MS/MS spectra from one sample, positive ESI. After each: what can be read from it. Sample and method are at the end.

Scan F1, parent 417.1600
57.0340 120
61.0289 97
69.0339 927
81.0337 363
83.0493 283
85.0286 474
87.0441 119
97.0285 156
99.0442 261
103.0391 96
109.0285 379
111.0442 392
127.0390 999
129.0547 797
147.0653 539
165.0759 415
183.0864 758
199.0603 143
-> Ion C15H29O13+, likely [M+H]+ of C15H28O13; structure open. RT = 0.3 min.
Fragment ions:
- 57.0340 = C3H5O+
- 61.0289 = C2H5O2+
- 69.0339 = C4H5O+
- 81.0337 = C5H5O+
- 83.0493 = C5H7O+
- 85.0286 = C4H5O2+
- 87.0441 = C4H7O2+
- 97.0285 = C5H5O2+
- 99.0442 = C5H7O2+
- 103.0391 = C4H7O3+
- 109.0285 = C6H5O2+
- 111.0442 = C6H7O2+
- 127.0390 = C6H7O3+
- 129.0547 = C6H9O3+
- 147.0653 = C6H11O4+
- 165.0759 = C6H13O5+
- 183.0864 = C6H15O6+
- 199.0603 = C9H11O5+

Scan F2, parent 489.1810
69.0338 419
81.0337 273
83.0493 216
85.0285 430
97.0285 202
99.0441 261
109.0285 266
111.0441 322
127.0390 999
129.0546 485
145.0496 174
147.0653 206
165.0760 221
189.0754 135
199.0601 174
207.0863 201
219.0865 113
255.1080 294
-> Ion C18H33O15+, likely [M+H]+ of C18H32O15; structure open. RT = 0.3 min.
Fragment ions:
- 69.0338 = C4H5O+
- 81.0337 = C5H5O+
- 83.0493 = C5H7O+
- 85.0285 = C4H5O2+
- 97.0285 = C5H5O2+
- 99.0441 = C5H7O2+
- 109.0285 = C6H5O2+
- 111.0441 = C6H7O2+
- 127.0390 = C6H7O3+
- 129.0546 = C6H9O3+
- 145.0496 = C6H9O4+
- 147.0653 = C6H11O4+
- 165.0760 = C6H13O5+
- 189.0754 = C8H13O5+
- 199.0601 = C9H11O5+
- 207.0863 = C8H15O6+
- 219.0865 = C9H15O6+
- 255.1080 = C9H19O8+

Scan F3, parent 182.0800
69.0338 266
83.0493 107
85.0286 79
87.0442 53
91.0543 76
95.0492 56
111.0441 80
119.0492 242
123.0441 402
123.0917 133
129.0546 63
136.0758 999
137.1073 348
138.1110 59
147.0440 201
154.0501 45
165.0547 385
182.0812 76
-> Tyrosine, NC(Cc1ccc(O)cc1)C(=O)O; C9H11NO3, [M+H]+. No standard was run. RT = 0.4 min.
Fragment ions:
- 69.0338 = C4H5O+
- 83.0493 = C5H7O+ loss of C4H5NO2
- 85.0286 = C4H5O2+ loss of C5H7NO
- 87.0442 = C4H7O2+ loss of C5H5NO
- 91.0543 = C7H7+ benzyl/tropylium
- 95.0492 = C6H7O+ loss of C3H5NO2
- 111.0441 = C6H7O2+ loss of C3H5NO
- 119.0492 = C8H7O+ loss of CH5NO2
- 123.0441 = C7H7O2+ loss of C2H5NO
- 129.0546 = C6H9O3+ loss of C3H3N
- 136.0758 = C8H10NO+ tyrosine immonium
- 147.0440 = C9H7O2+ loss of H2O + NH3
- 154.0501 = C7H8NO3+ loss of C2H4
- 165.0547 = C9H9O3+ loss of NH3
- 182.0812 = C9H12NO3+ (precursor)
Structure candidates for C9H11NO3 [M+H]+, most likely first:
- Tyrosine, NC(Cc1ccc(O)cc1)C(=O)O (0.95)
- something else (0.05)

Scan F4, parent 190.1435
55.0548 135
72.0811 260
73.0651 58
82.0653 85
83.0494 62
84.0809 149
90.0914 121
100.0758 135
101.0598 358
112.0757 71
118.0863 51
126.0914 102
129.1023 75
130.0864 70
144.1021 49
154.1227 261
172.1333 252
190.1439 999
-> Ion C9H20NO3+, likely [M+H]+ of C9H19NO3; structure open. RT = 0.4 min.
Fragment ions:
- 55.0548 = C4H7+
- 72.0811 = C4H10N+
- 73.0651 = C4H9O+
- 82.0653 = C5H8N+
- 83.0494 = C5H7O+
- 84.0809 = C5H10N+
- 90.0914 = C4H12NO+
- 100.0758 = C5H10NO+ loss of C4H10O2
- 101.0598 = C5H9O2+ loss of C4H11NO
- 112.0757 = C6H10NO+ loss of C3H10O2
- 118.0863 = C5H12NO2+ loss of C4H8O
- 126.0914 = C7H12NO+ loss of C2H8O2
- 130.0864 = C6H12NO2+ loss of C3H8O
- 144.1021 = C7H14NO2+ loss of C2H6O
- 154.1227 = C9H16NO+ loss of 2 H2O
- 172.1333 = C9H18NO2+ loss of H2O
- 190.1439 = C9H20NO3+ (precursor)
Structure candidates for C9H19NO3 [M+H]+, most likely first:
- CC(O)C(C)NCCCCC(=O)O (in silico) (0.08)
- 5-(4-hydroxybutylamino)pentanoic acid, O=C(O)CCCCNCCCCO (0.07)
- something else (0.85)

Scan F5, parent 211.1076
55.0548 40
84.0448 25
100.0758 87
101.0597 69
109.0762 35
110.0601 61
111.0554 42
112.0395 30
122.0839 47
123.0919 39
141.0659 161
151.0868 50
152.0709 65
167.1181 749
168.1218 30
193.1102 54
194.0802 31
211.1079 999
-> Composition C10H15N2O3+; not identified further. RT = 0.4 min.
Fragment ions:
- 55.0548 = C4H7+
- 100.0758 = C5H10NO+
- 101.0597 = C5H9O2+
- 109.0762 = C6H9N2+
- 110.0601 = C6H8NO+
- 111.0554 = C5H7N2O+
- 112.0395 = C5H6NO2+ loss of C5H9NO
- 123.0919 = C7H11N2+ loss of C3H4O3
- 141.0659 = C6H9N2O2+ loss of C4H6O
- 151.0868 = C8H11N2O+ loss of C2H4O2
- 152.0709 = C8H10NO2+ loss of C2H5NO
- 167.1181 = C9H15N2O+ loss of CO2
- 211.1079 = C10H15N2O3+ (precursor)

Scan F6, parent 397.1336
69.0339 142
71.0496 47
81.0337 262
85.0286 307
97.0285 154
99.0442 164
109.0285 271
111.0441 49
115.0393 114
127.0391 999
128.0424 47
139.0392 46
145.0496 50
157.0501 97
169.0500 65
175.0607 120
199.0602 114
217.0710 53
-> Ion formula probably C15H25O12+. RT = 0.4 min.
Fragment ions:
- 69.0339 = C4H5O+
- 71.0496 = C4H7O+
- 81.0337 = C5H5O+
- 85.0286 = C4H5O2+
- 97.0285 = C5H5O2+
- 99.0442 = C5H7O2+
- 109.0285 = C6H5O2+
- 111.0441 = C6H7O2+
- 115.0393 = C5H7O3+
- 127.0391 = C6H7O3+
- 139.0392 = C7H7O3+
- 145.0496 = C6H9O4+
- 157.0501 = C7H9O4+
- 169.0500 = C8H9O4+
- 175.0607 = C7H11O5+
- 199.0602 = C9H11O5+
- 217.0710 = C9H13O6+

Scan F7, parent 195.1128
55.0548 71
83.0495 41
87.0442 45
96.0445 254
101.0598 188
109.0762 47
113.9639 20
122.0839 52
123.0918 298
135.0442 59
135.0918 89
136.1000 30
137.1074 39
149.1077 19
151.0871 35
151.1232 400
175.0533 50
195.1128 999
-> Composition C10H15N2O2+; not identified further. RT = 0.4 min.
Fragment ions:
- 55.0548 = C4H7+
- 83.0495 = C5H7O+
- 87.0442 = C4H7O2+
- 96.0445 = C5H6NO+ loss of C5H9NO
- 101.0598 = C5H9O2+ loss of C5H6N2
- 109.0762 = C6H9N2+ loss of C4H6O2
- 122.0839 = C7H10N2+•
- 123.0918 = C7H11N2+ loss of C3H4O2
- 135.0442 = C8H7O2+ loss of C2H8N2
- 135.0918 = C8H11N2+ loss of C2H4O2
- 137.1074 = C8H13N2+ loss of C2H2O2
- 149.1077 = C9H13N2+ loss of CH2O2
- 151.0871 = C8H11N2O+ loss of C2H4O
- 151.1232 = C9H15N2+ loss of CO2
- 195.1128 = C10H15N2O2+ (precursor)

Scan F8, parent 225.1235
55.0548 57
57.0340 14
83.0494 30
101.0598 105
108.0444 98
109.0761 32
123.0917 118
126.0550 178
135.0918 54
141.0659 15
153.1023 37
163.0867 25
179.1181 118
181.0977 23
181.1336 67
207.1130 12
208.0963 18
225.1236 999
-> Ion C11H17N2O3+, likely [M+H]+ of C11H16N2O3; structure open. RT = 0.4 min.
Fragment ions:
- 55.0548 = C4H7+
- 57.0340 = C3H5O+
- 83.0494 = C5H7O+
- 101.0598 = C5H9O2+
- 108.0444 = C6H6NO+
- 109.0761 = C6H9N2+
- 123.0917 = C7H11N2+
- 126.0550 = C6H8NO2+ loss of C5H9NO
- 135.0918 = C8H11N2+ loss of C3H6O3
- 141.0659 = C6H9N2O2+ loss of C5H8O
- 153.1023 = C8H13N2O+ loss of C3H4O2
- 163.0867 = C9H11N2O+ loss of C2H6O2
- 179.1181 = C10H15N2O+ loss of CH2O2
- 181.0977 = C9H13N2O2+ loss of C2H4O
- 181.1336 = C10H17N2O+ loss of CO2
- 207.1130 = C11H15N2O2+ loss of H2O
- 208.0963 = C11H14NO3+ loss of NH3
- 225.1236 = C11H17N2O3+ (precursor)

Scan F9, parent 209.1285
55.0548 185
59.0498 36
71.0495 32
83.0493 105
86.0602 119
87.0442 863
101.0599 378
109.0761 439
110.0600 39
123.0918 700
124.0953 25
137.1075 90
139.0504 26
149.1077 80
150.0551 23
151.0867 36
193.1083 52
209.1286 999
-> Composition C11H17N2O2+; not identified further. RT = 0.4 min.
Fragment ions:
- 55.0548 = C4H7+
- 59.0498 = C3H7O+
- 83.0493 = C5H7O+
- 86.0602 = C4H8NO+
- 87.0442 = C4H7O2+
- 101.0599 = C5H9O2+
- 109.0761 = C6H9N2+
- 110.0600 = C6H8NO+ loss of C5H9NO
- 123.0918 = C7H11N2+ loss of C4H6O2
- 137.1075 = C8H13N2+ loss of C3H4O2
- 149.1077 = C9H13N2+ loss of C2H4O2
- 151.0867 = C8H11N2O+ loss of C3H6O
- 209.1286 = C11H17N2O2+ (precursor)

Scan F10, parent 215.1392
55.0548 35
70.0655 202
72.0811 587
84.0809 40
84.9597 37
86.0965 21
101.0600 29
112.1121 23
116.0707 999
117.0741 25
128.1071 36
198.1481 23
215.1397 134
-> Level 2: Valylproline | C10H18N2O3 | [M+H]+ | CC(C)C(N)C(=O)N1CCCC1C(=O)O. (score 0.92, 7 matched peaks). RT = 0.4 min.
Fragment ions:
- 55.0548 = C4H7+
- 70.0655 = C4H8N+ pyrrolinium (proline/pyrrolidine immonium)
- 72.0811 = C4H10N+ valine immonium
- 84.0809 = C5H10N+
- 86.0965 = C5H12N+
- 116.0707 = C5H10NO2+ loss of C5H9NO
- 215.1397 = C10H19N2O3+ (precursor)

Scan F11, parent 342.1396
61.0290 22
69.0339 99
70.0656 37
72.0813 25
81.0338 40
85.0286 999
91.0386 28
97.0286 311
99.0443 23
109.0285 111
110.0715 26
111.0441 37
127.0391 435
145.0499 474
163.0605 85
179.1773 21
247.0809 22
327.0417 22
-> Ion C12H24NO10+, likely [M+NH4]+ of C12H20O10; structure open. RT = 0.4 min.
Fragment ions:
- 69.0339 = C4H5O+
- 81.0338 = C5H5O+
- 85.0286 = C4H5O2+
- 97.0286 = C5H5O2+
- 109.0285 = C6H5O2+
- 127.0391 = C6H7O3+
- 145.0499 = C6H9O4+
- 163.0605 = C6H11O5+
Structure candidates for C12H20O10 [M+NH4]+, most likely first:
- bis-fructose 2',1:2,1'-dianhydride, OCC1OC2(COC3(CO2)OC(CO)C(O)C3O)C(O)C1O (0.11)
- OCC1OC(O)C(O)C(O)C1OC1OC2COC(C2O)C1O (0.10)
- OCC1OC2OCC3(OCC(O)C(O)C3O)OC2C(O)C1O (0.10)
- OCC1OC2OC3C(OC(CO)C(O)C3O)OC2C(O)C1O (0.10)
- OCC1OC2OCC3(OC(CO)C(O)C3O)OC2C(O)C1O (0.09)
- something else (0.50)

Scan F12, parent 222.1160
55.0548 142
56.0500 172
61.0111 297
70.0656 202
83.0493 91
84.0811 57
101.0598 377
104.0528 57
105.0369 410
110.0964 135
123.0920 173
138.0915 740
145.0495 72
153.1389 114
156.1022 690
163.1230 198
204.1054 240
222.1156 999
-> Ion C9H20NO3S+, likely [M+H]+ of C9H19NO3S; structure open. RT = 0.4 min.
Fragment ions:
- 55.0548 = C4H7+
- 56.0500 = C3H6N+
- 61.0111 = C2H5S+
- 70.0656 = C4H8N+
- 83.0493 = C5H7O+
- 84.0811 = C5H10N+
- 101.0598 = C5H9O2+
- 104.0528 = C4H10NS+
- 105.0369 = C4H9OS+
- 110.0964 = C7H12N+
- 138.0915 = C8H12NO+ loss of CH8O2S
- 156.1022 = C8H14NO2+ loss of CH6OS
- 204.1054 = C9H18NO2S+ loss of H2O
- 222.1156 = C9H20NO3S+ (precursor)

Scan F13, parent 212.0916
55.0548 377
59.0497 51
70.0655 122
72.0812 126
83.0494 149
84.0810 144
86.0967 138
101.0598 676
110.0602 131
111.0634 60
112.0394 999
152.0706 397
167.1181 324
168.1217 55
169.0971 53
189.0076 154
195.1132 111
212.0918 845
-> Ion C10H14NO4+, likely [M+H]+ of C10H13NO4; structure open. RT = 0.5 min.
Fragment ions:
- 55.0548 = C4H7+
- 59.0497 = C3H7O+
- 70.0655 = C4H8N+
- 72.0812 = C4H10N+
- 83.0494 = C5H7O+
- 84.0810 = C5H10N+
- 101.0598 = C5H9O2+
- 110.0602 = C6H8NO+
- 112.0394 = C5H6NO2+
- 152.0706 = C8H10NO2+ loss of C2H4O2
- 212.0918 = C10H14NO4+ (precursor)

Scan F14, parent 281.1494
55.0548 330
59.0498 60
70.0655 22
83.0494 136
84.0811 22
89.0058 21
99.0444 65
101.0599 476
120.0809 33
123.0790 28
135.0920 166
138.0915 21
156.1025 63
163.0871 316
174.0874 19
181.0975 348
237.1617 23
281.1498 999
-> Composition C14H21N2O4+; not identified further. This ion alone may not settle the call. RT = 0.5 min.
Fragment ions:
- 55.0548 = C4H7+
- 59.0498 = C3H7O+
- 70.0655 = C4H8N+
- 83.0494 = C5H7O+
- 84.0811 = C5H10N+
- 99.0444 = C5H7O2+
- 101.0599 = C5H9O2+
- 120.0809 = C8H10N+
- 135.0920 = C8H11N2+
- 138.0915 = C8H12NO+
- 156.1025 = C8H14NO2+
- 163.0871 = C9H11N2O+
- 181.0975 = C9H13N2O2+
- 281.1498 = C14H21N2O4+ (precursor)

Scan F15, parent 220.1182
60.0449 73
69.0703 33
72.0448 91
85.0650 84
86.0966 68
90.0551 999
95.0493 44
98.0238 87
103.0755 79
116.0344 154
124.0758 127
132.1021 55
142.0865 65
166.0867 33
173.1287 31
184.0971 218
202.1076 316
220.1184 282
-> C9H17NO5, seen as [M+H]+. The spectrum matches pantothenic acid, CC(C)(CO)C(O)C(=O)NCCC(=O)O (MSI level 2). RT = 0.5 min.
Fragment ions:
- 69.0703 = C5H9+
- 72.0448 = C3H6NO+
- 85.0650 = C5H9O+
- 86.0966 = C5H12N+
- 90.0551 = C3H8NO2+
- 95.0493 = C6H7O+
- 98.0238 = C4H4NO2+
- 103.0755 = C5H11O2+
- 116.0344 = C4H6NO3+
- 124.0758 = C7H10NO+ loss of C2H8O4
- 142.0865 = C7H12NO2+ loss of C2H6O3
- 166.0867 = C9H12NO2+ loss of 3 H2O
- 184.0971 = C9H14NO3+ loss of 2 H2O
- 202.1076 = C9H16NO4+ loss of H2O
- 220.1184 = C9H18NO5+ (precursor)

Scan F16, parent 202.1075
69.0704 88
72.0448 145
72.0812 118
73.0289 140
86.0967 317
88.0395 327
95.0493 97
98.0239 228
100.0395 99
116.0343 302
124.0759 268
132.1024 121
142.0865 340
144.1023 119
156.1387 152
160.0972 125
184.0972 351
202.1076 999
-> Composition C9H16NO4+; not identified further. RT = 0.5 min.
Fragment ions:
- 69.0704 = C5H9+
- 72.0448 = C3H6NO+
- 72.0812 = C4H10N+
- 73.0289 = C3H5O2+
- 86.0967 = C5H12N+
- 88.0395 = C3H6NO2+
- 95.0493 = C6H7O+
- 98.0239 = C4H4NO2+
- 100.0395 = C4H6NO2+
- 116.0343 = C4H6NO3+ loss of C5H10O
- 124.0759 = C7H10NO+ loss of C2H6O3
- 132.1024 = C6H14NO2+ loss of C3H2O2
- 142.0865 = C7H12NO2+ loss of C2H4O2
- 144.1023 = C7H14NO2+ loss of C2H2O2
- 160.0972 = C7H14NO3+ loss of C2H2O
- 184.0972 = C9H14NO3+ loss of H2O
- 202.1076 = C9H16NO4+ (precursor)

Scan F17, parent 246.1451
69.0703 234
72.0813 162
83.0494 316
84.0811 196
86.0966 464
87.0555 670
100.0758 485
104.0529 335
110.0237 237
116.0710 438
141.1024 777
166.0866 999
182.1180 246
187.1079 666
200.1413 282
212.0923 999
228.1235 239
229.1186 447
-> Ion C10H20N3O4+, likely [M+H]+ of C10H19N3O4; structure open. RT = 0.5 min.
Fragment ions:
- 69.0703 = C5H9+
- 72.0813 = C4H10N+
- 83.0494 = C5H7O+
- 84.0811 = C5H10N+
- 86.0966 = C5H12N+
- 87.0555 = C3H7N2O+
- 100.0758 = C5H10NO+
- 110.0237 = C5H4NO2+
- 116.0710 = C5H10NO2+
- 141.1024 = C7H13N2O+
- 166.0866 = C9H12NO2+ loss of CH8N2O2
- 187.1079 = C8H15N2O3+ loss of C2H5NO
- 229.1186 = C10H17N2O4+ loss of NH3
Structure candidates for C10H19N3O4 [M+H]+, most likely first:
- Asparaginyl-Isoleucine, CCC(C)C(NC(=O)C(N)CC(N)=O)C(=O)O (0.11)
- Asn-Leu, CC(C)CC(NC(=O)C(N)CC(N)=O)C(=O)O (0.05)
- something else (0.84)

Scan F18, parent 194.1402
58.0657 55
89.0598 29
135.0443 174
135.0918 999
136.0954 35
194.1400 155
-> Ion C9H16N5+, likely [M+H]+ of C9H15N5; structure open. RT = 0.5 min.
Fragment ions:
- 58.0657 = C3H8N+
- 135.0918 = C8H11N2+ loss of CH5N3
- 194.1400 = C9H16N5+ (precursor)

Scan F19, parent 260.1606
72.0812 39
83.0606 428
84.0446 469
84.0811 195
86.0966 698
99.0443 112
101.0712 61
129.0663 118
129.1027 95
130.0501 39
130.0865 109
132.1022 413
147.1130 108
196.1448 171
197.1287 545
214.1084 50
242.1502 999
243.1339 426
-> Ion C11H22N3O4+, likely [M+H]+ of C11H21N3O4; structure open. RT = 0.6 min.
Fragment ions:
- 83.0606 = C4H7N2+
- 84.0446 = C4H6NO+
- 84.0811 = C5H10N+
- 86.0966 = C5H12N+
- 99.0443 = C5H7O2+
- 101.0712 = C4H9N2O+
- 129.0663 = C5H9N2O2+
- 129.1027 = C6H13N2O+
- 130.0865 = C6H12NO2+
- 132.1022 = C6H14NO2+
- 147.1130 = C6H15N2O2+
- 196.1448 = C10H18N3O+ loss of CH2O2 + H2O
- 197.1287 = C10H17N2O2+ loss of CH5NO2
- 214.1084 = C10H16NO4+ loss of CH6N2
- 242.1502 = C11H20N3O3+ loss of H2O
- 243.1339 = C11H19N2O4+ loss of NH3
Structure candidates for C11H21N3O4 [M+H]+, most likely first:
- Gln-Ile, CCC(C)C(NC(=O)C(N)CCC(N)=O)C(=O)O (0.10)
- Gln-Leu, CC(C)CC(NC(=O)C(N)CCC(N)=O)C(=O)O (0.06)
- something else (0.84)

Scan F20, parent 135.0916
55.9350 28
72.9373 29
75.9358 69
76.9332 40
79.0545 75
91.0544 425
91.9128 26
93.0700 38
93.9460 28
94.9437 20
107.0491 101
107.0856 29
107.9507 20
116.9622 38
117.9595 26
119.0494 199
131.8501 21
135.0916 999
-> Composition C8H11N2+; not identified further. RT = 0.6 min.
Fragment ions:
- 79.0545 = C6H7+ loss of C2H4N2
- 91.0544 = C7H7+ loss of CH4N2
- 93.0700 = C7H9+ loss of CH2N2
- 135.0916 = C8H11N2+ (precursor)

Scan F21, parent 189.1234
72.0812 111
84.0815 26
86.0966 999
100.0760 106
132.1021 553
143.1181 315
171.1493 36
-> Ion C8H17N2O3+, likely [M+H]+ of C8H16N2O3; structure open. RT = 0.6 min.
Fragment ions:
- 72.0812 = C4H10N+
- 86.0966 = C5H12N+
- 100.0760 = C5H10NO+ loss of C3H7NO2
- 132.1021 = C6H14NO2+ loss of C2H3NO
- 143.1181 = C7H15N2O+ loss of CH2O2
Structure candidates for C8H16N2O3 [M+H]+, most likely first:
- Gly-Ile, CCC(C)C(NC(=O)CN)C(=O)O (0.15)
- Gly-Leu, CC(C)CC(NC(=O)CN)C(=O)O (0.12)
- something else (0.73)

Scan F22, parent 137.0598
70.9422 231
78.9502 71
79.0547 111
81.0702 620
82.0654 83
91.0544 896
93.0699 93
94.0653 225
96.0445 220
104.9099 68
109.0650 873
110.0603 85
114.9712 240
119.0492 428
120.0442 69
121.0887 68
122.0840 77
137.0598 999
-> Composition C8H9O2+; not identified further. RT = 0.7 min.
Fragment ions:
- 79.0547 = C6H7+ loss of C2H2O2
- 81.0702 = C6H9+ loss of C2O2
- 91.0544 = C7H7+ loss of CH2O2
- 93.0699 = C7H9+ loss of CO2
- 109.0650 = C7H9O+ loss of CO
- 119.0492 = C8H7O+ loss of H2O
- 137.0598 = C8H9O2+ (precursor)
Structure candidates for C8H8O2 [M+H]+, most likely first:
- Phenylacetic acid, O=C(O)Cc1ccccc1 (0.13)
- 5-[(E)-but-2-enylidene]furan-2-one, CC=CC=C1C=CC(=O)O1 (0.03)
- something else (0.84)

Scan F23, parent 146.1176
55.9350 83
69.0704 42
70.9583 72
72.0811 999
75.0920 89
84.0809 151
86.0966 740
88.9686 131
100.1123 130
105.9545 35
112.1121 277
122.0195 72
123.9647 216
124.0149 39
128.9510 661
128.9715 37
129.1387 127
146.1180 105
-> Composition C7H16NO2+; not identified further. RT = 0.7 min.
Fragment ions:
- 69.0704 = C5H9+ loss of C2H7NO2
- 72.0811 = C4H10N+ loss of C3H6O2
- 84.0809 = C5H10N+ loss of C2H6O2
- 86.0966 = C5H12N+ loss of C2H4O2
- 100.1123 = C6H14N+ loss of CH2O2
- 146.1180 = C7H16NO2+ (precursor)

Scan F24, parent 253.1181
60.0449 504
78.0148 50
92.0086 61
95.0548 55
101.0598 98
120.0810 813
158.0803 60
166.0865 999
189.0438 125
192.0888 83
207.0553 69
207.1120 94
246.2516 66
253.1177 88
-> [M+H]+ of C12H16N2O4: Ser-phe, NC(CO)C(=O)NC(Cc1ccccc1)C(=O)O, or an isomer much like it. Likely class: Carboxylic acids and derivatives. RT = 0.7 min.
Fragment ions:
- 60.0449 = C2H6NO+
- 101.0598 = C5H9O2+
- 120.0810 = C8H10N+
- 166.0865 = C9H12NO2+ loss of C3H5NO2
- 253.1177 = C12H17N2O4+ (precursor)
Structure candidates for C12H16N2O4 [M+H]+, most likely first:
- Ser-phe, NC(CO)C(=O)NC(Cc1ccccc1)C(=O)O (0.91)
- something else (0.09)

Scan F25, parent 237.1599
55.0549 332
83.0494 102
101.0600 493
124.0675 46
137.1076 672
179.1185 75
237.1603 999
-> Composition C13H21N2O2+; not identified further. RT = 0.8 min.
Fragment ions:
- 55.0549 = C4H7+
- 83.0494 = C5H7O+
- 101.0600 = C5H9O2+
- 137.1076 = C8H13N2+
- 179.1185 = C10H15N2O+ loss of C3H6O
- 237.1603 = C13H21N2O2+ (precursor)

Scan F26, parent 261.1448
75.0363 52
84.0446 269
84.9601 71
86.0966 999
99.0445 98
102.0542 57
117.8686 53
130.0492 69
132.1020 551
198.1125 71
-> gamma-Glutamylleucine, C11H20N2O5, [M+H]+, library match (level 2). SMILES CC(C)CC(NC(=O)CCC(N)C(=O)O)C(=O)O Regioisomers cannot be ruled out by MS2. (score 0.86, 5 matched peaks). RT = 0.9 min.
Fragment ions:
- 84.0446 = C4H6NO+
- 86.0966 = C5H12N+
- 102.0542 = C4H8NO2+
- 130.0492 = C5H8NO3+
- 132.1020 = C6H14NO2+
- 198.1125 = C10H16NO3+ loss of CH5NO2

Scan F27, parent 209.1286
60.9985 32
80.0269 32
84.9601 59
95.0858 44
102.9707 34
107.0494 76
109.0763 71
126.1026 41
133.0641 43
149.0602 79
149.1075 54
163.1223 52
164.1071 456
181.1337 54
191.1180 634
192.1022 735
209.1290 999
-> Composition C11H17N2O2+; not identified further. RT = 0.9 min.
Fragment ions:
- 95.0858 = C7H11+
- 107.0494 = C7H7O+
- 109.0763 = C6H9N2+
- 133.0641 = C9H9O+ loss of C2H8N2O
- 149.0602 = C9H9O2+ loss of C2H8N2
- 149.1075 = C9H13N2+ loss of C2H4O2
- 163.1223 = C10H15N2+ loss of CH2O2
- 164.1071 = C10H14NO+ loss of CH3NO
- 181.1337 = C10H17N2O+ loss of CO
- 191.1180 = C11H15N2O+ loss of H2O
- 192.1022 = C11H14NO2+ loss of NH3
- 209.1290 = C11H17N2O2+ (precursor)

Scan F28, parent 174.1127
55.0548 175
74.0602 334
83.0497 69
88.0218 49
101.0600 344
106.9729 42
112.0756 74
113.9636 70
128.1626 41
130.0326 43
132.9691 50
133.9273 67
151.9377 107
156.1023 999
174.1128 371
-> Ion C8H16NO3+, likely [M+H]+ of C8H15NO3; structure open. RT = 1.1 min.
Fragment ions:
- 55.0548 = C4H7+
- 74.0602 = C3H8NO+
- 83.0497 = C5H7O+ loss of C3H9NO2
- 101.0600 = C5H9O2+ loss of C3H7NO
- 112.0756 = C6H10NO+ loss of C2H6O2
- 156.1023 = C8H14NO2+ loss of H2O
- 174.1128 = C8H16NO3+ (precursor)
Structure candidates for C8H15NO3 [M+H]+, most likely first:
- 3-methyl-4-(2-oxopropylamino)butanoic acid, CC(=O)CNCC(C)CC(=O)O (0.07)
- swainsonine, OC1CN2CCCC(O)C2C1O (0.03)
- something else (0.90)

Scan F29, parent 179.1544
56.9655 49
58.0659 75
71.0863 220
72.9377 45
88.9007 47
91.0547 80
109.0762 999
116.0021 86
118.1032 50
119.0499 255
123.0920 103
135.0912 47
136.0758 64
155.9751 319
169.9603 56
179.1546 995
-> Composition C11H19N2+; not identified further. RT = 1.1 min.
Fragment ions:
- 58.0659 = C3H8N+
- 71.0863 = C5H11+
- 91.0547 = C7H7+ loss of C4H12N2
- 109.0762 = C6H9N2+ loss of C5H10
- 123.0920 = C7H11N2+ loss of C4H8
- 135.0912 = C8H11N2+ loss of C3H8
- 179.1546 = C11H19N2+ (precursor)

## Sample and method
Source: Rattus norvegicus
MS platform: Q Exactive
Preparation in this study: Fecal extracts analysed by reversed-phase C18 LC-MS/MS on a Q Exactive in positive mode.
Sample: treatment: prebiotic diet; material: feces; setting: chronic disruption of rhythms
Study: ONR Primary - Rat - fecal
Keywords: ONR, Stool, metabolomics, sleep, GNPS
Accession: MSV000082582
